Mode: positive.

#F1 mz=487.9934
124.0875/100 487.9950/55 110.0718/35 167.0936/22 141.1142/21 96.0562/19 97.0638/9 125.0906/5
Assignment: Likely formula C16H19Br2N5O3 ([M+H]+, ion C16H20Br2N5O3+). Likely class: Phenol ethers. (p = 0.98). Eluted at 6.5 min.
Ranked candidates for C16H19Br2N5O3 [M+H]+: COc1c(Br)cc(CC(=NO)C(=O)NCCCc2c[nH]c(N)n2)cc1Br (in silico) (17%); other (83%)

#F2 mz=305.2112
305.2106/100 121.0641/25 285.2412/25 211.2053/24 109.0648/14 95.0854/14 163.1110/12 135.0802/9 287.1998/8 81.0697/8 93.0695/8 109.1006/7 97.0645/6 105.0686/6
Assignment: Composition C19H29O3+; not identified further. (p = 1.00). Eluted at 12.1 min.
Ranked candidates for C19H28O3 [M+H]+: 11beta,17beta-dihydroxyandrost-4-ene-3-one, CC12CCC(=O)C=C1CCC1C2C(O)CC2(C)C(O)CCC12 (39%); CC1=CC(=O)CC2C1(C)CCC1CC(CC(=O)O)CCC12C (5%); 6beta-hydroxytestosterone, CC12CCC(=O)C=C1C(O)CC1C2CCC2(C)C(O)CCC12 (4%); other (52%)

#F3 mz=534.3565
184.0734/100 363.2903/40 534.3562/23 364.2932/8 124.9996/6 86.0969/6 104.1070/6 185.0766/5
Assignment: lysophosphatidylcholine; LPC 19:2; C27H52NO7P; [M+H]+. Eluted at 9.3 min.

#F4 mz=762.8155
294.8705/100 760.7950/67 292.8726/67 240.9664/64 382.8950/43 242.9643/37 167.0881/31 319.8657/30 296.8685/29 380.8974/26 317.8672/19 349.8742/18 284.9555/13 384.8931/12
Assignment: No confident match or formula. Eluted at 6.0 min.

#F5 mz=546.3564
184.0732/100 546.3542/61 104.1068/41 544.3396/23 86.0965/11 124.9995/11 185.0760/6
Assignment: Lipid: LPC 20:3 (C28H52NO7P, [M+H]+). Eluted at 9.3 min.

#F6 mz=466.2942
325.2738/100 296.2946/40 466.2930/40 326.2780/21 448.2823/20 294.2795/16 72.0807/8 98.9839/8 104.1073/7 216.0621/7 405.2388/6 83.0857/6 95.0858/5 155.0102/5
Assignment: lysophosphatidylethanolamine; LPE 17:1; C22H44NO7P; [M+H]+. The chain is known only by its carbons and double bonds. Eluted at 9.5 min.

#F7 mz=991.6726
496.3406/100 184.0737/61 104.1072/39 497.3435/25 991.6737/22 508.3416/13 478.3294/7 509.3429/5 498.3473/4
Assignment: Composition C48H101N2O14P2+; not identified further. Likely class: Glycerophospholipids. (p = 0.98). Eluted at 9.6 min.

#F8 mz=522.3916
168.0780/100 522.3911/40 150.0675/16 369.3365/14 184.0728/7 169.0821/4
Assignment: Likely formula C27H56NO6P ([M+H]+, ion C27H57NO6P+). (p = 0.81). Eluted at 12.4 min.

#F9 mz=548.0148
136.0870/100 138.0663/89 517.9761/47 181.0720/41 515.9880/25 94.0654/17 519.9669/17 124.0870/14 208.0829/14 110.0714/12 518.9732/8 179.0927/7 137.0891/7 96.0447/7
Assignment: Likely formula C18H23Br2N5O5 ([M+H]+, ion C18H24Br2N5O5+). (p = 0.97). Eluted at 5.7 min.

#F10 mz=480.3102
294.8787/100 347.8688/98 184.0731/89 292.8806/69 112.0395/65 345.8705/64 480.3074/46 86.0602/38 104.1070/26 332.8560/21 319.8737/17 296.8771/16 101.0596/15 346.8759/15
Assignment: Fragments are those of a lysophosphatidylcholine. Mass fits LPC 15:1, C23H46NO7P, as [M+H]+. Double-bond position and branching are not determined. Eluted at 8.5 min.

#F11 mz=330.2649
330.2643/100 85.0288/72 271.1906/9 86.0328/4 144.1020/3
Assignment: Composition C18H36NO4+; not identified further. Likely class: Fatty Acyls. (p = 1.00). Eluted at 7.6 min.

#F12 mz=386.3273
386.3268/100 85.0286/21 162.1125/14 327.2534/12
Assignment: Composition C22H44NO4+; not identified further. Likely class: Fatty Acyls. (p = 0.94). Eluted at 9.9 min.

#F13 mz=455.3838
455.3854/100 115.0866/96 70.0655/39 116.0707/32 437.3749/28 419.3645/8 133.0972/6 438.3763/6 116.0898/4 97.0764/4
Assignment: Likely formula C26H50N2O4 ([M+H]+, ion C26H51N2O4+). (p = 0.91). Eluted at 11.0 min.

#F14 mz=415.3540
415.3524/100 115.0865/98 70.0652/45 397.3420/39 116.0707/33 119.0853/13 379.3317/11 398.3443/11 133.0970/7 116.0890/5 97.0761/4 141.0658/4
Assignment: Likely formula C23H46N2O4 ([M+H]+, ion C23H47N2O4+). Likely class: Carboxylic acids and derivatives. (p = 0.98). Eluted at 9.5 min.
Ranked candidates for C23H46N2O4 [M+H]+: 3-hydroxyoctadecanoyl ornithine, CCCCCCCCCCCCCCCC(O)CC(=O)NC(CCCN)C(=O)O (19%); other (81%)

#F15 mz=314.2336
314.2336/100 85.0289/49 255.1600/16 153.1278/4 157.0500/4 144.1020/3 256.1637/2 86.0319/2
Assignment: Level 3: CAR 10:1 | C17H31NO4 | [M+H]+. Double-bond position and branching are not determined. Eluted at 6.8 min.

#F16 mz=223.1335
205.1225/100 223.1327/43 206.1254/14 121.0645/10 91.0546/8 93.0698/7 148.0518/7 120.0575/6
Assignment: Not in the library, but it fragments like 1-[4-hydroxy-3-(2-hydroxyethyl)phenyl]ethanone (CC(=O)c1ccc(O)c(CCO)c1) offset by +42.0470 = +C3H6. 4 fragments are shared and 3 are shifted. Ion C13H19O3+, neutral C13H18O3. The link is tentative. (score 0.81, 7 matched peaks). Eluted at 9.3 min.

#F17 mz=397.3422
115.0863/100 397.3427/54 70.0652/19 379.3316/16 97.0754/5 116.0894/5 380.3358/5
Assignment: Likely formula C23H44N2O3 ([M+H]+, ion C23H45N2O3+). Likely class: Carboxylic acids and derivatives. (p = 0.93). Eluted at 12.7 min.

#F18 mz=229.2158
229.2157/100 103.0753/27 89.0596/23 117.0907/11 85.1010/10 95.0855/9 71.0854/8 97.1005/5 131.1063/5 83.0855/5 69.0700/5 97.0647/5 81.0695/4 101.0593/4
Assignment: Likely formula C14H28O2 ([M+H]+, ion C14H29O2+). Likely class: Fatty Acyls. (p = 1.00). Eluted at 13.6 min.
Ranked candidates for C14H28O2 [M+H]+: Ethyl dodecanoate, CCCCCCCCCCCC(=O)OCC (8%); Myristic acid, CCCCCCCCCCCCCC(=O)O (7%); other (85%)

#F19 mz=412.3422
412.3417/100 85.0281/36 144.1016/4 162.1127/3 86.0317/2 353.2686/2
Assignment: Lipid: CAR 17:1 (C24H45NO4, [M+H]+). The chain is known only by its carbons and double bonds. Eluted at 10.9 min.

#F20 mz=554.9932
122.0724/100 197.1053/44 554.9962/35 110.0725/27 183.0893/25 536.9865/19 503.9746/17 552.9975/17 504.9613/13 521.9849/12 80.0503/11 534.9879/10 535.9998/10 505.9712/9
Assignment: No annotation. Eluted at 5.3 min.

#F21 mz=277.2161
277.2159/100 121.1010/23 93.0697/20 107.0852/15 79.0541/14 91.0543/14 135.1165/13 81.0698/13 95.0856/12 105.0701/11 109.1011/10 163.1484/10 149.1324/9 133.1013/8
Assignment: Composition C18H29O2+; not identified further. (p = 1.00). Eluted at 12.7 min.

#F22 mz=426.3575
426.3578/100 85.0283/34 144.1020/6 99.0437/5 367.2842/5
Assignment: Composition C25H48NO4+; not identified further. Likely class: Fatty Acyls. (p = 1.00). Eluted at 11.8 min.

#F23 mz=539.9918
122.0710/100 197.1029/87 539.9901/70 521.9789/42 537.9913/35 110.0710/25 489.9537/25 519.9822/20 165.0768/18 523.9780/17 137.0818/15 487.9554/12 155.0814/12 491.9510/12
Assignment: Level 4: C17H12BrFN7O8+. Eluted at 4.4 min.

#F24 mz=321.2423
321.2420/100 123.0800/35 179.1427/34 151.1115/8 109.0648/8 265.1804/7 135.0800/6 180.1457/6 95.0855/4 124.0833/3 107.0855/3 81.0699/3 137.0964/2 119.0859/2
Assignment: Composition C20H33O3+; not identified further. (p = 1.00). Eluted at 13.2 min.

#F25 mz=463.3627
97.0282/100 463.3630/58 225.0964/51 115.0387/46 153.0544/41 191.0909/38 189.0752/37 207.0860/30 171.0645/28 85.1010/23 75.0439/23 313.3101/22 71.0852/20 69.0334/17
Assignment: Likely formula C25H50O7 ([M+H]+, ion C25H51O7+). (p = 0.99). Eluted at 12.5 min.
Ranked candidates for C25H50O7 [M+H]+: sacrotride A, CCCCCCC(C)CCCCCCCCCOCC(O)COC1C(O)C(O)C(O)C1O (26%); CC(C)CCCCCCCCCCCCCCOCC(O)COC1C(O)C(O)C(O)C1O (13%); other (61%)

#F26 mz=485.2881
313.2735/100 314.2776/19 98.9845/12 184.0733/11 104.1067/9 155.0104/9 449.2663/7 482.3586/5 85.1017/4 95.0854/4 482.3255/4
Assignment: Tentative: LPG 16:0 (C22H45O9P, [M+H]+). Class: lysophosphatidylglycerol. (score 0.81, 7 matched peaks). Eluted at 9.9 min.

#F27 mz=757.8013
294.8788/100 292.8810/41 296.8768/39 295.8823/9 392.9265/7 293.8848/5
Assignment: No confident match or formula. Eluted at 7.5 min.

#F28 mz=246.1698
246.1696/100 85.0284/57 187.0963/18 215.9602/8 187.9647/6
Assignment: Composition C12H24NO4+; not identified further. (p = 0.91). Eluted at 2.0 min.

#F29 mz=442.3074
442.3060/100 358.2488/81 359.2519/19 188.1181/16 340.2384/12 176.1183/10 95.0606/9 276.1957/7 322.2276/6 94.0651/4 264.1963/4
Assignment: Likely formula C26H39N3O3 ([M+H]+, ion C26H40N3O3+). (p = 0.96). Eluted at 8.2 min.

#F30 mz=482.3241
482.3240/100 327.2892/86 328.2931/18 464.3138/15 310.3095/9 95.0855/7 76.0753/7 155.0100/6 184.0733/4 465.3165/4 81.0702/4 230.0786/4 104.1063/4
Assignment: Likely formula C23H48NO7P ([M+H]+, ion C23H49NO7P+). Likely class: Glycerophospholipids. (p = 0.95). Eluted at 10.7 min.
Ranked candidates for C23H48NO7P [M+H]+: CCCCCCCCCCCCCCCCC(=O)OCC(O)COP(=O)(O)OCCNC (in silico) (17%); other (83%)

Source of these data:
Organism: Suberea (sponge)
Preparation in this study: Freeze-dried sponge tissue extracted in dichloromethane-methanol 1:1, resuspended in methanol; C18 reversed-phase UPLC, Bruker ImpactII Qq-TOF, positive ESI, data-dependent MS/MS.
Sample metadata: method: C18 reversed phase, positive ESI, Bruker ImpactII Qq-TOF; extract: dichloromethane-methanol (1:1); setting: Solomon Islands; material: frozen sponge tissue
Dataset: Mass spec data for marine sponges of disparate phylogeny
Tags: Marine sponge, Natural products
Repository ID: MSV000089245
